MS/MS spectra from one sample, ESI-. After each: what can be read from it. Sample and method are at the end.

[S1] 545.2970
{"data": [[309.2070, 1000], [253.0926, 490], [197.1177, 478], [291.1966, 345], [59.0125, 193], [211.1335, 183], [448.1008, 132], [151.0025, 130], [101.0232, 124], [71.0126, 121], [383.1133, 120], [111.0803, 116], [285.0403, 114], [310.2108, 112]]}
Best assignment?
Ion formula C27H45O11-; adduct and structure open. Confidence 0.96. Energy setting: 27.5.
Fragment ions: m/z 197.1177 C11H17O3-; m/z 211.1335 C12H19O3-; m/z 253.0926 C9H17O8-; m/z 285.0403 C15H9O6-; m/z 291.1966 C18H27O3-; m/z 309.2070 C18H29O4-

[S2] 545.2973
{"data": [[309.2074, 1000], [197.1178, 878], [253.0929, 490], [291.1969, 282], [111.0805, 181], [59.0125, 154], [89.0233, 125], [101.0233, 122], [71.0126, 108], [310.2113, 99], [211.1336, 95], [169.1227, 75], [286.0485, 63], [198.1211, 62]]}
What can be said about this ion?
Ion formula C27H45O11-; adduct and structure open. Confidence 0.96. Energy setting: 27.5.
Fragment ions: m/z 169.1227 C10H17O2-; m/z 197.1178 C11H17O3-; m/z 211.1336 C12H19O3-; m/z 253.0929 C9H17O8-; m/z 291.1969 C18H27O3-; m/z 309.2074 C18H29O4-

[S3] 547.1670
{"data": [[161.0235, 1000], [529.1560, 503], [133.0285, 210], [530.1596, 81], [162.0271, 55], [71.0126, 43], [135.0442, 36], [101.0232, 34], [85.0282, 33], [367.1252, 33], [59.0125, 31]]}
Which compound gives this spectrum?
C23H22F3N8O5- fits the precursor and fragments; [M-H]- of C23H23F3N8O5. Structure not assigned. Energy setting: 27.5.
Fragment ions: m/z 529.1560 C23H20F3N8O4-

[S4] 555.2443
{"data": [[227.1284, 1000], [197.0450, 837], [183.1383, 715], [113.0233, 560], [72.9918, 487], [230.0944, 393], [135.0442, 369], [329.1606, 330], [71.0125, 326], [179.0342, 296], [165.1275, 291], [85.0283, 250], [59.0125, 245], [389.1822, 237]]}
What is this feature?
Ion formula C27H39O12-; adduct and structure open. Confidence 0.93. Energy setting: 27.5.
Fragment ions: m/z 179.0342 C9H7O4-; m/z 183.1383 C11H19O2-; m/z 197.0450 C9H9O5-; m/z 227.1284 C12H19O4-; m/z 230.0944 C14H14O3-•; m/z 329.1606 C16H25O7-; m/z 389.1822 C18H29O9-

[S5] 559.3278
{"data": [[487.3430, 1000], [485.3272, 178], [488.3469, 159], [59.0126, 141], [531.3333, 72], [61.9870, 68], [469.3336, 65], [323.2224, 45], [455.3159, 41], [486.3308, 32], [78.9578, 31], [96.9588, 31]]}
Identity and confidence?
Ion C32H47O8-, likely [M-H]- of C32H48O8; structure open. Likely class: Prenol lipids. Confidence 0.97. Energy setting: 27.5.
Fragment ions: m/z 323.2224 C19H31O4-; m/z 455.3159 C29H43O4-; m/z 469.3336 C30H45O4-; m/z 485.3272 C30H45O5-; m/z 487.3430 C30H47O5-; m/z 531.3333 C31H47O7-

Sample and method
Species named by the depositors: Catalpa ovata
MS platform: Q Exactive
Study: Reference metabolome of Catalpa ovata, several tissues, redundant spectra removed
